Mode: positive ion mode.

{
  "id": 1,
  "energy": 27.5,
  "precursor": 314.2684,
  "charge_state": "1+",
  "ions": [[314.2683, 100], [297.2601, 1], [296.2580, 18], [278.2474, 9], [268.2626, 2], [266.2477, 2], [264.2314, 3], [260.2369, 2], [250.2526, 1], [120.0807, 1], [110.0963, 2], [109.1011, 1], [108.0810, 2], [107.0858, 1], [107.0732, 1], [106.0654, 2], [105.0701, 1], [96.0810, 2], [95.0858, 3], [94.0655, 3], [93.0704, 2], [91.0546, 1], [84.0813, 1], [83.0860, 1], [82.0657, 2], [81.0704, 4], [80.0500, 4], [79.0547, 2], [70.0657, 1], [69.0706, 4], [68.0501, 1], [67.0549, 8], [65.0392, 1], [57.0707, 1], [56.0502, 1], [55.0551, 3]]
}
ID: C18H36NO3+; most likely C18H35NO3 as [M+H]+. No structure assigned.
Peak assignments: 55.0551 = C4H7+; 56.0502 = C3H6N+; 57.0707 = C4H9+; 65.0392 = C5H5+; 67.0549 = C5H7+; 68.0501 = C4H6N+; 69.0706 = C5H9+; 70.0657 = C4H8N+; 79.0547 = C6H7+; 80.0500 = C5H6N+; 81.0704 = C6H9+; 82.0657 = C5H8N+; 83.0860 = C6H11+; 84.0813 = C5H10N+; 91.0546 = C7H7+; 93.0704 = C7H9+; 94.0655 = C6H8N+; 95.0858 = C7H11+; 96.0810 = C6H10N+; 105.0701 = C8H9+; 106.0654 = C7H8N+; 107.0858 = C8H11+; 108.0810 = C7H10N+; 109.1011 = C8H13+; 110.0963 = C7H12N+; 120.0807 = C8H10N+ (loss of C10H26O3); 250.2526 = C17H32N+ (loss of CH2O2 + H2O); 260.2369 = C18H30N+ (loss of 3 H2O); 264.2314 = C17H30NO+ (loss of CH6O2); 266.2477 = C17H32NO+ (loss of CH4O2); 268.2626 = C17H34NO+ (loss of CH2O2); 278.2474 = C18H32NO+ (loss of 2 H2O); 296.2580 = C18H34NO2+ (loss of H2O); 314.2683 = C18H36NO3+ precursor

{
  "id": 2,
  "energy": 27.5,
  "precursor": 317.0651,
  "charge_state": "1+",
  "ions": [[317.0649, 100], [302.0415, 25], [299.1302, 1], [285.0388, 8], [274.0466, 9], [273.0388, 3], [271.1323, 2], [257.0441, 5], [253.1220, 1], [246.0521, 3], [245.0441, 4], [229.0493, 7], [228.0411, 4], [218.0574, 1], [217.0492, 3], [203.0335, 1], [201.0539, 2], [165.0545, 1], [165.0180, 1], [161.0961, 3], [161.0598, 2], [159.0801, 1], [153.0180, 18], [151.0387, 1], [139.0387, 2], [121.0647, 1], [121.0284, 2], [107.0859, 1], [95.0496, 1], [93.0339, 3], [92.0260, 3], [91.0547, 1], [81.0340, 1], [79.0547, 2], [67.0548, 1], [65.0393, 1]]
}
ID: Ion formula C16H13O7+; adduct and structure open.
Peak assignments: 65.0393 = C5H5+; 67.0548 = C5H7+; 79.0547 = C6H7+; 81.0340 = C5H5O+; 91.0547 = C7H7+; 92.0260 = C6H4O+•; 93.0339 = C6H5O+; 95.0496 = C6H7O+; 121.0284 = C7H5O2+ (loss of C9H8O5); 121.0647 = C8H9O+ (loss of C8H4O6); 139.0387 = C7H7O3+ (loss of C9H6O4); 151.0387 = C8H7O3+ (loss of C8H6O4); 153.0180 = C7H5O4+ (loss of C9H8O3); 161.0598 = C10H9O2+ (loss of C6H4O5); 165.0180 = C8H5O4+ (loss of C8H8O3); 165.0545 = C9H9O3+ (loss of C7H4O4); 201.0539 = C12H9O3+ (loss of C4H4O4); 203.0335 = C11H7O4+ (loss of C5H6O3); 217.0492 = C12H9O4+ (loss of C4H4O3); 228.0411 = C13H8O4+•; 229.0493 = C13H9O4+ (loss of C3H4O3); 245.0441 = C13H9O5+ (loss of C3H4O2); 246.0521 = C13H10O5+•; 257.0441 = C14H9O5+ (loss of C2H4O2); 273.0388 = C14H9O6+ (loss of C2H4O); 274.0466 = C14H10O6+•; 285.0388 = C15H9O6+ (loss of CH4O); 302.0415 = C15H10O7+•; 317.0649 = C16H13O7+ precursor

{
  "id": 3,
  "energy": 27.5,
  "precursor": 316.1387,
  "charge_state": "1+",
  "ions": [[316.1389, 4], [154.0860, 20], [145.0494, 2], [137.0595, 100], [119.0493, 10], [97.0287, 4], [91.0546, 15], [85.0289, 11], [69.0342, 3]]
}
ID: Ion formula C14H22NO7+; adduct and structure open. Class: Organooxygen compounds.
Peak assignments: 85.0289 = C4H5O2+; 91.0546 = C7H7+; 119.0493 = C8H7O+ (loss of C6H15NO6); 137.0595 = C8H9O2+ (loss of C6H13NO5); 154.0860 = C8H12NO2+ (loss of C6H10O5); 316.1389 = C14H22NO7+ precursor

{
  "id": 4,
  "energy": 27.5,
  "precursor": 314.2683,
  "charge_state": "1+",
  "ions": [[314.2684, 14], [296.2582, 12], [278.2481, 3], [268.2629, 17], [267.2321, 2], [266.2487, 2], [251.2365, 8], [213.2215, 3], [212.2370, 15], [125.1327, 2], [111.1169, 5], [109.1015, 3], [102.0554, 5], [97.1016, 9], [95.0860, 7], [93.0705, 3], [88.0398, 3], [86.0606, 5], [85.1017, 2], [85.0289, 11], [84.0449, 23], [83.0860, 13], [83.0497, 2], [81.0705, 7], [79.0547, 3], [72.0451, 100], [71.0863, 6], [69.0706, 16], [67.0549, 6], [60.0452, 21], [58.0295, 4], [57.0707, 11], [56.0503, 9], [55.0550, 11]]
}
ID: Ion formula C18H36NO3+; adduct and structure open.
Peak assignments: 55.0550 = C4H7+; 56.0503 = C3H6N+; 57.0707 = C4H9+; 60.0452 = C2H6NO+; 67.0549 = C5H7+; 69.0706 = C5H9+; 71.0863 = C5H11+; 72.0451 = C3H6NO+; 81.0705 = C6H9+; 83.0860 = C6H11+; 84.0449 = C4H6NO+; 85.0289 = C4H5O2+; 86.0606 = C4H8NO+; 95.0860 = C7H11+; 97.1016 = C7H13+; 102.0554 = C4H8NO2+; 111.1169 = C8H15+; 212.2370 = C14H30N+ (loss of C4H6O3); 251.2365 = C17H31O+ (loss of CH5NO2); 268.2629 = C17H34NO+ (loss of CH2O2); 296.2582 = C18H34NO2+ (loss of H2O); 314.2684 = C18H36NO3+ precursor

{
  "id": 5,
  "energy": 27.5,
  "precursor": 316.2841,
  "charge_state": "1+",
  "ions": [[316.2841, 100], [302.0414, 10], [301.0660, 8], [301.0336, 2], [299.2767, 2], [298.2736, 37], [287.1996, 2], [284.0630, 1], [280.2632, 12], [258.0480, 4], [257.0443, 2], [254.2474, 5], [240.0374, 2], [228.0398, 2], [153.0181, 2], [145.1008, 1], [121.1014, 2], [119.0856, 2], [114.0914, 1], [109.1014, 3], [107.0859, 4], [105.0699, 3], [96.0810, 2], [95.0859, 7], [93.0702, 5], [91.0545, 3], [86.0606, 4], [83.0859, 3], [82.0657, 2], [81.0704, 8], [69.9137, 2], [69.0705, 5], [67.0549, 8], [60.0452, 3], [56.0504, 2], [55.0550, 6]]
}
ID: C18H38NO3+; most likely C18H37NO3 as [M+H]+. No structure assigned.
Peak assignments: 55.0550 = C4H7+; 56.0504 = C3H6N+; 60.0452 = C2H6NO+; 67.0549 = C5H7+; 69.0705 = C5H9+; 81.0704 = C6H9+; 82.0657 = C5H8N+; 83.0859 = C6H11+; 86.0606 = C4H8NO+; 91.0545 = C7H7+; 93.0702 = C7H9+; 95.0859 = C7H11+; 96.0810 = C6H10N+; 105.0699 = C8H9+; 107.0859 = C8H11+; 109.1014 = C8H13+; 119.0856 = C9H11+ (loss of C9H27NO3); 121.1014 = C9H13+ (loss of C9H25NO3); 145.1008 = C11H13+ (loss of C7H25NO3); 254.2474 = C16H32NO+ (loss of C2H6O2); 280.2632 = C18H34NO+ (loss of 2 H2O); 298.2736 = C18H36NO2+ (loss of H2O); 316.2841 = C18H38NO3+ precursor

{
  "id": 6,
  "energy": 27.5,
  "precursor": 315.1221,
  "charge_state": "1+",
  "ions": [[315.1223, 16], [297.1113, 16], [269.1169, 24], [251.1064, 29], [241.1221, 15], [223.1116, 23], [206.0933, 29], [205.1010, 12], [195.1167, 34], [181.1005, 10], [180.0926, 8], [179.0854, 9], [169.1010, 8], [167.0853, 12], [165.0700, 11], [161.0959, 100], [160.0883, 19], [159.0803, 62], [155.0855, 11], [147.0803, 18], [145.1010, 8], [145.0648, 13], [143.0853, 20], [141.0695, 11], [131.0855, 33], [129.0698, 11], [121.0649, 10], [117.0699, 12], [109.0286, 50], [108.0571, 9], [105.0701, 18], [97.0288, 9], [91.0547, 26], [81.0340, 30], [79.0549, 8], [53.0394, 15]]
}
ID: C18H19O5+; most likely C18H18O5 as [M+H]+. No structure assigned.
Peak assignments: 53.0394 = C4H5+; 79.0549 = C6H7+; 81.0340 = C5H5O+; 91.0547 = C7H7+; 97.0288 = C5H5O2+; 105.0701 = C8H9+; 109.0286 = C6H5O2+; 117.0699 = C9H9+ (loss of C9H10O5); 121.0649 = C8H9O+ (loss of C10H10O4); 129.0698 = C10H9+ (loss of C8H10O5); 131.0855 = C10H11+ (loss of C8H8O5); 141.0695 = C11H9+ (loss of C7H10O5); 143.0853 = C11H11+ (loss of C7H8O5); 145.0648 = C10H9O+ (loss of C8H10O4); 145.1010 = C11H13+ (loss of C7H6O5); 147.0803 = C10H11O+ (loss of C8H8O4); 155.0855 = C12H11+ (loss of C6H8O5); 159.0803 = C11H11O+ (loss of C7H8O4); 160.0883 = C11H12O+•; 161.0959 = C11H13O+ (loss of C7H6O4); 165.0700 = C13H9+ (loss of C5H10O5); 167.0853 = C13H11+ (loss of C5H8O5); 169.1010 = C13H13+ (loss of C5H6O5); 179.0854 = C14H11+ (loss of C4H8O5); 181.1005 = C14H13+ (loss of C4H6O5); 195.1167 = C15H15+ (loss of C3H4O5); 205.1010 = C16H13+ (loss of C2H6O5); 206.0933 = C12H14O3+•; 223.1116 = C16H15O+ (loss of C2H4O4); 241.1221 = C16H17O2+ (loss of C2H2O3); 251.1064 = C17H15O2+ (loss of CH2O2 + H2O); 269.1169 = C17H17O3+ (loss of CH2O2); 297.1113 = C18H17O4+ (loss of H2O); 315.1223 = C18H19O5+ precursor

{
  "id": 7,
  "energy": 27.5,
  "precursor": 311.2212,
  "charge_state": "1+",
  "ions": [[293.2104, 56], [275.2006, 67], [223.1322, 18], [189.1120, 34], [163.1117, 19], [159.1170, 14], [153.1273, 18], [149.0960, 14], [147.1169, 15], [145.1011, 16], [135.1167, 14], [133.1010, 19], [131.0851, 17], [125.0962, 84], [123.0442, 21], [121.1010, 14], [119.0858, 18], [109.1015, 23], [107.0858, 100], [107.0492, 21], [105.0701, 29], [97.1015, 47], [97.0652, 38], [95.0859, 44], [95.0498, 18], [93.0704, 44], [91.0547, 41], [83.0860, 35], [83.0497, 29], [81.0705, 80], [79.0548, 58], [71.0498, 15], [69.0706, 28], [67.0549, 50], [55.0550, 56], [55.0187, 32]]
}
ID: Ion formula C18H31O4+; adduct and structure open. Class: Fatty Acyls.
Peak assignments: 55.0187 = C3H3O+; 55.0550 = C4H7+; 67.0549 = C5H7+; 69.0706 = C5H9+; 71.0498 = C4H7O+; 79.0548 = C6H7+; 81.0705 = C6H9+; 83.0497 = C5H7O+; 83.0860 = C6H11+; 91.0547 = C7H7+; 93.0704 = C7H9+; 95.0498 = C6H7O+; 95.0859 = C7H11+; 97.0652 = C6H9O+; 97.1015 = C7H13+; 105.0701 = C8H9+; 107.0492 = C7H7O+; 107.0858 = C8H11+; 109.1015 = C8H13+; 119.0858 = C9H11+ (loss of C9H20O4); 121.1010 = C9H13+ (loss of C9H18O4); 123.0442 = C7H7O2+ (loss of C11H24O2); 125.0962 = C8H13O+ (loss of C10H18O3); 131.0851 = C10H11+ (loss of C8H20O4); 133.1010 = C10H13+ (loss of C8H18O4); 135.1167 = C10H15+ (loss of C8H16O4); 145.1011 = C11H13+ (loss of C7H18O4); 147.1169 = C11H15+ (loss of C7H16O4); 149.0960 = C10H13O+ (loss of C8H18O3); 153.1273 = C10H17O+ (loss of C8H14O3); 159.1170 = C12H15+ (loss of C6H16O4); 163.1117 = C11H15O+ (loss of C7H16O3); 189.1120 = C9H17O4+ (loss of C9H14); 223.1322 = C13H19O3+ (loss of C5H12O); 275.2006 = C18H27O2+ (loss of 2 H2O); 293.2104 = C18H29O3+ (loss of H2O)

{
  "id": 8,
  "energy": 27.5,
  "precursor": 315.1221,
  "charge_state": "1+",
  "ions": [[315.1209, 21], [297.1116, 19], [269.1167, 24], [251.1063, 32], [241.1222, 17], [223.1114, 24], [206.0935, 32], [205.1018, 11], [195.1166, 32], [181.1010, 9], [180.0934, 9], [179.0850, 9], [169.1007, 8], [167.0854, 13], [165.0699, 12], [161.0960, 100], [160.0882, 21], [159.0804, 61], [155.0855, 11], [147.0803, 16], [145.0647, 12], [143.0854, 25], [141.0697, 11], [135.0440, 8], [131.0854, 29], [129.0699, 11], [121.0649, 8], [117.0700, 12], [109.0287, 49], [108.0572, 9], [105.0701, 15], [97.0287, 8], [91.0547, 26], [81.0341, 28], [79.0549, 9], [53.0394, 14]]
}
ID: C18H19O5+; most likely C18H18O5 as [M+H]+. No structure assigned.
Peak assignments: 53.0394 = C4H5+; 79.0549 = C6H7+; 81.0341 = C5H5O+; 91.0547 = C7H7+; 97.0287 = C5H5O2+; 105.0701 = C8H9+; 109.0287 = C6H5O2+; 117.0700 = C9H9+ (loss of C9H10O5); 121.0649 = C8H9O+ (loss of C10H10O4); 129.0699 = C10H9+ (loss of C8H10O5); 131.0854 = C10H11+ (loss of C8H8O5); 135.0440 = C8H7O2+ (loss of C10H12O3); 141.0697 = C11H9+ (loss of C7H10O5); 143.0854 = C11H11+ (loss of C7H8O5); 145.0647 = C10H9O+ (loss of C8H10O4); 147.0803 = C10H11O+ (loss of C8H8O4); 155.0855 = C12H11+ (loss of C6H8O5); 159.0804 = C11H11O+ (loss of C7H8O4); 160.0882 = C11H12O+•; 161.0960 = C11H13O+ (loss of C7H6O4); 165.0699 = C13H9+ (loss of C5H10O5); 167.0854 = C13H11+ (loss of C5H8O5); 169.1007 = C13H13+ (loss of C5H6O5); 179.0850 = C14H11+ (loss of C4H8O5); 181.1010 = C14H13+ (loss of C4H6O5); 195.1166 = C15H15+ (loss of C3H4O5); 205.1018 = C16H13+ (loss of C2H6O5); 206.0935 = C12H14O3+•; 223.1114 = C16H15O+ (loss of C2H4O4); 241.1222 = C16H17O2+ (loss of C2H2O3); 251.1063 = C17H15O2+ (loss of CH2O2 + H2O); 269.1167 = C17H17O3+ (loss of CH2O2); 297.1116 = C18H17O4+ (loss of H2O); 315.1209 = C18H19O5+ precursor

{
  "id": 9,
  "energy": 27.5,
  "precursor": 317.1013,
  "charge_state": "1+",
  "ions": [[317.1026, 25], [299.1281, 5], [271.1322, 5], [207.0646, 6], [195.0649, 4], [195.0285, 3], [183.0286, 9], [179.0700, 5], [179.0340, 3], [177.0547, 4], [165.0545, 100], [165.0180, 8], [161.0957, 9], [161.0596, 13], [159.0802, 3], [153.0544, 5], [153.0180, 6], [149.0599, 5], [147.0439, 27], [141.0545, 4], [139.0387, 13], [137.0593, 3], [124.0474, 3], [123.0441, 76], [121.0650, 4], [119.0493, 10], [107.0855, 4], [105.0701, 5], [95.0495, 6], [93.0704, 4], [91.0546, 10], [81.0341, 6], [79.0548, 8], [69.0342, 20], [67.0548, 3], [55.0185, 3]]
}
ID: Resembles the [M+H]+ spectrum of 3`,4,4`,5,7-Pentahydroxyflavan (Oc1cc(O)c2c(c1)OC(c1ccc(O)c(O)c1)CC2O, m/z 291.0863); the precursor differs by +C2H2. That gives C17H16O6 ([M+H]+). The link is tentative. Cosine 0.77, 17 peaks.
Peak assignments: 55.0185 = C3H3O+; 67.0548 = C5H7+; 81.0341 = C5H5O+; 91.0546 = C7H7+; 93.0704 = C7H9+; 95.0495 = C6H7O+; 105.0701 = C8H9+; 119.0493 = C8H7O+ (loss of C9H10O5); 121.0650 = C8H9O+ (loss of C9H8O5); 123.0441 = C7H7O2+ (loss of C10H10O4); 137.0593 = C8H9O2+ (loss of C9H8O4); 139.0387 = C7H7O3+ (loss of C10H10O3); 147.0439 = C9H7O2+ (loss of C8H10O4); 149.0599 = C9H9O2+ (loss of C8H8O4); 153.0544 = C8H9O3+ (loss of C9H8O3); 159.0802 = C11H11O+ (loss of C6H6O5); 161.0596 = C10H9O2+ (loss of C7H8O4); 165.0545 = C9H9O3+ (loss of C8H8O3); 177.0547 = C10H9O3+ (loss of C7H8O3); 179.0700 = C10H11O3+ (loss of C7H6O3); 207.0646 = C11H11O4+ (loss of C6H6O2); 317.1026 = C17H17O6+ precursor

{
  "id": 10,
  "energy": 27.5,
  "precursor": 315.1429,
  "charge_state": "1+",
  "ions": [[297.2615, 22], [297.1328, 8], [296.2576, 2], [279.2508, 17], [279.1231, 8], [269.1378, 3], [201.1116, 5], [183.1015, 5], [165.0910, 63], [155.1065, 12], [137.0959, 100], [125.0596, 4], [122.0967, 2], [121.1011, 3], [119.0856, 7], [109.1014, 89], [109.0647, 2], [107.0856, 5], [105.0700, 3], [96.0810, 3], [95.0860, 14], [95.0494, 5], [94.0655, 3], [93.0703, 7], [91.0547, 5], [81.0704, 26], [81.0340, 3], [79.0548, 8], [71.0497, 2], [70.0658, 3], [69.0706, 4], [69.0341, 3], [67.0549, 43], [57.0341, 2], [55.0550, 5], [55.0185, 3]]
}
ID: Ion formula C15H23O7+; adduct and structure open.
Peak assignments: 55.0550 = C4H7+; 67.0549 = C5H7+; 79.0548 = C6H7+; 81.0704 = C6H9+; 91.0547 = C7H7+; 93.0703 = C7H9+; 95.0494 = C6H7O+; 95.0860 = C7H11+; 107.0856 = C8H11+; 109.1014 = C8H13+; 119.0856 = C9H11+ (loss of C6H12O7); 137.0959 = C9H13O+ (loss of C6H10O6); 155.1065 = C9H15O2+ (loss of C6H8O5); 165.0910 = C10H13O2+ (loss of C5H10O5); 183.1015 = C10H15O3+ (loss of C5H8O4); 201.1116 = C10H17O4+ (loss of C5H6O3); 279.1231 = C15H19O5+ (loss of 2 H2O); 297.1328 = C15H21O6+ (loss of H2O)

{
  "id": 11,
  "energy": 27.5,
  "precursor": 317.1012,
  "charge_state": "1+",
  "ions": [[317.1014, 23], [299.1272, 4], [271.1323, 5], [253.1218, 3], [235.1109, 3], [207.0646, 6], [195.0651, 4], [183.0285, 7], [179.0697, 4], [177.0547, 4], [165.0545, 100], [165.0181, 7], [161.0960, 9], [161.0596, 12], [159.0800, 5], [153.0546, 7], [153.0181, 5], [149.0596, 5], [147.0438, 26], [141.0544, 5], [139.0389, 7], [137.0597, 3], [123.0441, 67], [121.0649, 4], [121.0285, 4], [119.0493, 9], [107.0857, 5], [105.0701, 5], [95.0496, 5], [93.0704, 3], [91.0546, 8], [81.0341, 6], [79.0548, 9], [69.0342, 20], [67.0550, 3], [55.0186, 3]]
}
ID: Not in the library, but it fragments like 3`,4,4`,5,7-Pentahydroxyflavan (Oc1cc(O)c2c(c1)OC(c1ccc(O)c(O)c1)CC2O) offset by +26.0157 = +C2H2. Likely C17H16O6, observed as [M+H]+. The link is tentative. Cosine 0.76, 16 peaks.
Peak assignments: 55.0186 = C3H3O+; 67.0550 = C5H7+; 81.0341 = C5H5O+; 91.0546 = C7H7+; 93.0704 = C7H9+; 95.0496 = C6H7O+; 105.0701 = C8H9+; 119.0493 = C8H7O+ (loss of C9H10O5); 121.0285 = C7H5O2+ (loss of C10H12O4); 121.0649 = C8H9O+ (loss of C9H8O5); 123.0441 = C7H7O2+ (loss of C10H10O4); 137.0597 = C8H9O2+ (loss of C9H8O4); 139.0389 = C7H7O3+ (loss of C10H10O3); 147.0438 = C9H7O2+ (loss of C8H10O4); 149.0596 = C9H9O2+ (loss of C8H8O4); 153.0546 = C8H9O3+ (loss of C9H8O3); 159.0800 = C11H11O+ (loss of C6H6O5); 161.0596 = C10H9O2+ (loss of C7H8O4); 165.0545 = C9H9O3+ (loss of C8H8O3); 177.0547 = C10H9O3+ (loss of C7H8O3); 179.0697 = C10H11O3+ (loss of C7H6O3); 207.0646 = C11H11O4+ (loss of C6H6O2); 317.1014 = C17H17O6+ precursor

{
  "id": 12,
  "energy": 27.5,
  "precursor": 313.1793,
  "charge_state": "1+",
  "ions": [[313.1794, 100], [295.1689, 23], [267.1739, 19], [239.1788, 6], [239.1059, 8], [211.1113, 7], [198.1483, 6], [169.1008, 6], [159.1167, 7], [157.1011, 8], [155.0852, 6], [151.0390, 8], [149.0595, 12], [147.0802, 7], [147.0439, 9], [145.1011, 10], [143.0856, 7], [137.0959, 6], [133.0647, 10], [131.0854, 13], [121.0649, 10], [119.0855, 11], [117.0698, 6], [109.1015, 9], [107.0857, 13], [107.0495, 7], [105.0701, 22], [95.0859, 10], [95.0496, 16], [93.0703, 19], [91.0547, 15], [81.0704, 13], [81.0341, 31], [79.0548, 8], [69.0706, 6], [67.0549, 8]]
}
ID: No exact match. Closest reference: 5-[2-(furan-3-yl)ethyl]-8-hydroxy-5,6,8a-trimethyl-3,4,4a,6,7,8-hexahydronaphthalene-1-carboxylic acid, CC1CC(O)C2(C)C(C(=O)O)=CCCC2C1(C)CCc1ccoc1 ([M+H-H2O]+ 315.1955), shifted by -2.0157 (-H2). That gives C20H25O3+. The formula is firmer than the structure. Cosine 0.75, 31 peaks.
Peak assignments: 67.0549 = C5H7+; 69.0706 = C5H9+; 79.0548 = C6H7+; 81.0341 = C5H5O+; 81.0704 = C6H9+; 91.0547 = C7H7+; 93.0703 = C7H9+; 95.0496 = C6H7O+; 95.0859 = C7H11+; 105.0701 = C8H9+; 107.0495 = C7H7O+; 107.0857 = C8H11+; 109.1015 = C8H13+; 117.0698 = C9H9+ (loss of C11H16O3); 119.0855 = C9H11+ (loss of C11H14O3); 121.0649 = C8H9O+ (loss of C12H16O2); 131.0854 = C10H11+ (loss of C10H14O3); 133.0647 = C9H9O+ (loss of C11H16O2); 143.0856 = C11H11+ (loss of C9H14O3); 145.1011 = C11H13+ (loss of C9H12O3); 147.0439 = C9H7O2+ (loss of C11H18O); 147.0802 = C10H11O+ (loss of C10H14O2); 149.0595 = C9H9O2+ (loss of C11H16O); 155.0852 = C12H11+ (loss of C8H14O3); 157.1011 = C12H13+ (loss of C8H12O3); 159.1167 = C12H15+ (loss of C8H10O3); 169.1008 = C13H13+ (loss of C7H12O3); 267.1739 = C19H23O+ (loss of CH2O2); 313.1794 = C20H25O3+ precursor

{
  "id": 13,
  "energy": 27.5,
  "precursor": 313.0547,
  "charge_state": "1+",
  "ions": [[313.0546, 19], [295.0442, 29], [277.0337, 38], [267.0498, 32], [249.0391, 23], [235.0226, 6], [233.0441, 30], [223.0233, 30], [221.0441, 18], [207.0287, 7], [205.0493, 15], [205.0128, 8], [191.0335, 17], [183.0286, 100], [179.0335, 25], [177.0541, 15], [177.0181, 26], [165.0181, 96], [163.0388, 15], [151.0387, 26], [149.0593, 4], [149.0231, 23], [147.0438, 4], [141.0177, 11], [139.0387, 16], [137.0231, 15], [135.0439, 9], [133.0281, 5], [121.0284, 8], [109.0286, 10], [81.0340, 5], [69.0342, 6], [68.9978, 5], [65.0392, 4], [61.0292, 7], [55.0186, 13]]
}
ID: Ion formula C13H13O9+; adduct and structure open.
Peak assignments: 55.0186 = C3H3O+; 61.0292 = C2H5O2+; 65.0392 = C5H5+; 68.9978 = C3HO2+; 69.0342 = C4H5O+; 81.0340 = C5H5O+; 109.0286 = C6H5O2+; 121.0284 = C7H5O2+ (loss of C6H8O7); 133.0281 = C8H5O2+ (loss of C5H8O7); 135.0439 = C8H7O2+ (loss of C5H6O7); 137.0231 = C7H5O3+ (loss of C6H8O6); 139.0387 = C7H7O3+ (loss of C6H6O6); 141.0177 = C6H5O4+ (loss of C7H8O5); 147.0438 = C9H7O2+ (loss of C4H6O7); 149.0231 = C8H5O3+ (loss of C5H8O6); 151.0387 = C8H7O3+ (loss of C5H6O6); 163.0388 = C9H7O3+ (loss of C4H6O6); 165.0181 = C8H5O4+ (loss of C5H8O5); 177.0181 = C9H5O4+ (loss of C4H8O5); 177.0541 = C10H9O3+ (loss of C3H4O6); 179.0335 = C9H7O4+ (loss of C4H6O5); 183.0286 = C8H7O5+ (loss of C5H6O4); 191.0335 = C10H7O4+ (loss of C3H6O5); 205.0493 = C11H9O4+ (loss of C2H4O5); 207.0287 = C10H7O5+ (loss of C3H6O4); 221.0441 = C11H9O5+ (loss of C2H4O4); 223.0233 = C10H7O6+ (loss of C3H6O3); 233.0441 = C12H9O5+ (loss of CH4O4); 235.0226 = C11H7O6+ (loss of C2H6O3); 249.0391 = C12H9O6+ (loss of CH2O2 + H2O); 267.0498 = C12H11O7+ (loss of CH2O2); 277.0337 = C13H9O7+ (loss of 2 H2O); 295.0442 = C13H11O8+ (loss of H2O); 313.0546 = C13H13O9+ precursor

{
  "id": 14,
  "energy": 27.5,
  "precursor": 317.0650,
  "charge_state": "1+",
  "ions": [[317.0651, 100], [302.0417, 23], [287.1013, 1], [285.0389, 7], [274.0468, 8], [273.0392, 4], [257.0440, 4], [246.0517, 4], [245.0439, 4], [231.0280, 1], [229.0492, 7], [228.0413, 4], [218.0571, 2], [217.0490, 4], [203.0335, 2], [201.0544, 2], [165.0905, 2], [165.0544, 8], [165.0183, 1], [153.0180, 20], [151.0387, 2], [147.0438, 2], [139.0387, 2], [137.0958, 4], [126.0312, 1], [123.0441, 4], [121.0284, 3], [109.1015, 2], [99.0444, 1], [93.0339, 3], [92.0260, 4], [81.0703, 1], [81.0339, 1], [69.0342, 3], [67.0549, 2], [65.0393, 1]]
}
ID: Ion formula C16H13O7+; adduct and structure open.
Peak assignments: 65.0393 = C5H5+; 67.0549 = C5H7+; 69.0342 = C4H5O+; 81.0339 = C5H5O+; 92.0260 = C6H4O+•; 93.0339 = C6H5O+; 99.0444 = C5H7O2+; 121.0284 = C7H5O2+ (loss of C9H8O5); 123.0441 = C7H7O2+ (loss of C9H6O5); 139.0387 = C7H7O3+ (loss of C9H6O4); 147.0438 = C9H7O2+ (loss of C7H6O5); 151.0387 = C8H7O3+ (loss of C8H6O4); 153.0180 = C7H5O4+ (loss of C9H8O3); 165.0183 = C8H5O4+ (loss of C8H8O3); 165.0544 = C9H9O3+ (loss of C7H4O4); 201.0544 = C12H9O3+ (loss of C4H4O4); 203.0335 = C11H7O4+ (loss of C5H6O3); 217.0490 = C12H9O4+ (loss of C4H4O3); 228.0413 = C13H8O4+•; 229.0492 = C13H9O4+ (loss of C3H4O3); 231.0280 = C12H7O5+ (loss of C4H6O2); 245.0439 = C13H9O5+ (loss of C3H4O2); 246.0517 = C13H10O5+•; 257.0440 = C14H9O5+ (loss of C2H4O2); 273.0392 = C14H9O6+ (loss of C2H4O); 274.0468 = C14H10O6+•; 285.0389 = C15H9O6+ (loss of CH4O); 302.0417 = C15H10O7+•; 317.0651 = C16H13O7+ precursor

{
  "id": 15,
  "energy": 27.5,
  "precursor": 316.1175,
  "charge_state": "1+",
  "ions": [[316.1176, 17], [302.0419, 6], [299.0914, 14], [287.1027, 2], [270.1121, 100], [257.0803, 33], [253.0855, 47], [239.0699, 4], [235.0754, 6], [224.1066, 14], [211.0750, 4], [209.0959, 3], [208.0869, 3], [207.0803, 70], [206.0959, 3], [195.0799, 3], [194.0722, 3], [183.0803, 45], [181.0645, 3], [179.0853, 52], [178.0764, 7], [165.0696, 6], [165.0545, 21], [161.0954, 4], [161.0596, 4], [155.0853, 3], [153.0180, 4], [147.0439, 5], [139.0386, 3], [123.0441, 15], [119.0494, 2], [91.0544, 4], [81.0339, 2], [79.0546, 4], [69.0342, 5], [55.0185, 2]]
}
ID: Ion formula C17H18NO5+; adduct and structure open.
Peak assignments: 69.0342 = C4H5O+; 123.0441 = C7H7O2+ (loss of C10H11NO3); 147.0439 = C9H7O2+ (loss of C8H11NO3); 153.0180 = C7H5O4+ (loss of C10H13NO); 161.0954 = C11H13O+ (loss of C6H5NO4); 165.0545 = C9H9O3+ (loss of C8H9NO2); 165.0696 = C13H9+ (loss of C4H9NO5); 179.0853 = C14H11+ (loss of C3H7NO5); 183.0803 = C13H11O+ (loss of C4H7NO4); 207.0803 = C15H11O+ (loss of C2H7NO4); 211.0750 = C14H11O2+ (loss of C3H7NO3); 224.1066 = C15H14NO+ (loss of C2H4O4); 235.0754 = C16H11O2+ (loss of CH7NO3); 239.0699 = C15H11O3+ (loss of C2H7NO2); 253.0855 = C16H13O3+ (loss of CH5NO2); 257.0803 = C15H13O4+ (loss of C2H5NO); 270.1121 = C16H16NO3+ (loss of CH2O2); 299.0914 = C17H15O5+ (loss of NH3); 316.1176 = C17H18NO5+ precursor

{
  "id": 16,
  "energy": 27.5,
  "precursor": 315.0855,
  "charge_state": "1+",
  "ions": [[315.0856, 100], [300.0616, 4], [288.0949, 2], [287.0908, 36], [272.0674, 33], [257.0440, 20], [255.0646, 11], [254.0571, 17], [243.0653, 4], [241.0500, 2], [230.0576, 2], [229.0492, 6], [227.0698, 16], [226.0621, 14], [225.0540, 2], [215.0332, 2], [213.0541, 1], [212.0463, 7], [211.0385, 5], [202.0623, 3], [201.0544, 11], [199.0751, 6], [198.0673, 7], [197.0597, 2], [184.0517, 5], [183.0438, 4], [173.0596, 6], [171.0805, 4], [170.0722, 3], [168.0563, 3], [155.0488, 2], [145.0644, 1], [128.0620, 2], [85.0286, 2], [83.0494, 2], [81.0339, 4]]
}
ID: C17H15O6+; most likely C17H14O6 as [M+H]+. No structure assigned.
Peak assignments: 81.0339 = C5H5O+; 83.0494 = C5H7O+; 85.0286 = C4H5O2+; 145.0644 = C10H9O+ (loss of C7H6O5); 155.0488 = C11H7O+ (loss of C6H8O5); 171.0805 = C12H11O+ (loss of C5H4O5); 173.0596 = C11H9O2+ (loss of C6H6O4); 183.0438 = C12H7O2+ (loss of C5H8O4); 184.0517 = C12H8O2+•; 197.0597 = C13H9O2+ (loss of C4H6O4); 198.0673 = C13H10O2+•; 199.0751 = C13H11O2+ (loss of C4H4O4); 201.0544 = C12H9O3+ (loss of C5H6O3); 211.0385 = C13H7O3+ (loss of C4H8O3); 212.0463 = C13H8O3+•; 213.0541 = C13H9O3+ (loss of C4H6O3); 215.0332 = C12H7O4+ (loss of C5H8O2); 225.0540 = C14H9O3+ (loss of C3H6O3); 226.0621 = C14H10O3+•; 227.0698 = C14H11O3+ (loss of C3H4O3); 229.0492 = C13H9O4+ (loss of C4H6O2); 241.0500 = C14H9O4+ (loss of C3H6O2); 243.0653 = C14H11O4+ (loss of C3H4O2); 254.0571 = C15H10O4+•; 255.0646 = C15H11O4+ (loss of C2H4O2); 257.0440 = C14H9O5+ (loss of C3H6O); 272.0674 = C15H12O5+•; 287.0908 = C16H15O5+ (loss of CO); 300.0616 = C16H12O6+•; 315.0856 = C17H15O6+ precursor
Possible structures for C17H14O6 [M+H]+ (probability): Bulbophyllanthrone, COc1ccc2c(c1)C(=O)C(=O)c1cc(O)c(OC)c(OC)c1-2 0.16; 7-hydroxy-2,3,6-trimethoxyphenanthrene-1,4-dione, COC1=C(OC)C(=O)c2c(ccc3cc(O)c(OC)cc23)C1=O 0.15; other 0.69

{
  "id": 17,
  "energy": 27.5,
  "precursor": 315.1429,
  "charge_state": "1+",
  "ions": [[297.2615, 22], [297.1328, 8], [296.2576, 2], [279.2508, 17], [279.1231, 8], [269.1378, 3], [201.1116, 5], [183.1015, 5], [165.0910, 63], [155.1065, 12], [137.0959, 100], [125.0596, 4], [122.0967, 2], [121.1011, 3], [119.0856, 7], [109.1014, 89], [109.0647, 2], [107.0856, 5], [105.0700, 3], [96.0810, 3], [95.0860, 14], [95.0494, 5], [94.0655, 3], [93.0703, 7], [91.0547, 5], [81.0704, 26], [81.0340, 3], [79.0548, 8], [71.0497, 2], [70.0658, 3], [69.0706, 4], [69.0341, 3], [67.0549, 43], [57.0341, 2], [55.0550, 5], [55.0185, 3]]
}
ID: Ion formula C15H23O7+; adduct and structure open.
Peak assignments: 55.0550 = C4H7+; 67.0549 = C5H7+; 79.0548 = C6H7+; 81.0704 = C6H9+; 91.0547 = C7H7+; 93.0703 = C7H9+; 95.0494 = C6H7O+; 95.0860 = C7H11+; 107.0856 = C8H11+; 109.1014 = C8H13+; 119.0856 = C9H11+ (loss of C6H12O7); 137.0959 = C9H13O+ (loss of C6H10O6); 155.1065 = C9H15O2+ (loss of C6H8O5); 165.0910 = C10H13O2+ (loss of C5H10O5); 183.1015 = C10H15O3+ (loss of C5H8O4); 201.1116 = C10H17O4+ (loss of C5H6O3); 279.1231 = C15H19O5+ (loss of 2 H2O); 297.1328 = C15H21O6+ (loss of H2O)

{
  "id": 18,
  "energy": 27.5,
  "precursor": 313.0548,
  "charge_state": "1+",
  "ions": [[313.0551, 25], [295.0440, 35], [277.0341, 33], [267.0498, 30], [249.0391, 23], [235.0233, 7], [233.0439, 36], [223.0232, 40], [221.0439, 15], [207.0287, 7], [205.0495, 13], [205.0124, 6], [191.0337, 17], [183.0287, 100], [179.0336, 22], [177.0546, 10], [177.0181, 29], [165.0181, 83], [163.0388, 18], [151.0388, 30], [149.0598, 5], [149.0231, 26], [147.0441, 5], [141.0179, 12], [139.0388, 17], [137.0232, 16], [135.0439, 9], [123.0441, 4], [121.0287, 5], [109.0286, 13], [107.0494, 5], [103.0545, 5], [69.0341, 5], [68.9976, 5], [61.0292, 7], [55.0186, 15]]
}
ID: Ion formula C13H13O9+; adduct and structure open.
Peak assignments: 55.0186 = C3H3O+; 61.0292 = C2H5O2+; 68.9976 = C3HO2+; 69.0341 = C4H5O+; 103.0545 = C8H7+; 107.0494 = C7H7O+; 109.0286 = C6H5O2+; 121.0287 = C7H5O2+ (loss of C6H8O7); 123.0441 = C7H7O2+ (loss of C6H6O7); 135.0439 = C8H7O2+ (loss of C5H6O7); 137.0232 = C7H5O3+ (loss of C6H8O6); 139.0388 = C7H7O3+ (loss of C6H6O6); 141.0179 = C6H5O4+ (loss of C7H8O5); 147.0441 = C9H7O2+ (loss of C4H6O7); 149.0231 = C8H5O3+ (loss of C5H8O6); 149.0598 = C9H9O2+ (loss of C4H4O7); 151.0388 = C8H7O3+ (loss of C5H6O6); 163.0388 = C9H7O3+ (loss of C4H6O6); 165.0181 = C8H5O4+ (loss of C5H8O5); 177.0181 = C9H5O4+ (loss of C4H8O5); 177.0546 = C10H9O3+ (loss of C3H4O6); 179.0336 = C9H7O4+ (loss of C4H6O5); 183.0287 = C8H7O5+ (loss of C5H6O4); 191.0337 = C10H7O4+ (loss of C3H6O5); 205.0495 = C11H9O4+ (loss of C2H4O5); 207.0287 = C10H7O5+ (loss of C3H6O4); 221.0439 = C11H9O5+ (loss of C2H4O4); 223.0232 = C10H7O6+ (loss of C3H6O3); 233.0439 = C12H9O5+ (loss of CH4O4); 235.0233 = C11H7O6+ (loss of C2H6O3); 249.0391 = C12H9O6+ (loss of CH2O2 + H2O); 267.0498 = C12H11O7+ (loss of CH2O2); 277.0341 = C13H9O7+ (loss of 2 H2O); 295.0440 = C13H11O8+ (loss of H2O); 313.0551 = C13H13O9+ precursor

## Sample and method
Species named by the depositors: Dioscorea bulbifera
MS platform: Q Exactive
Data set: Reference metabolome of Dioscorea bulbifera, several tissues, redundant spectra removed
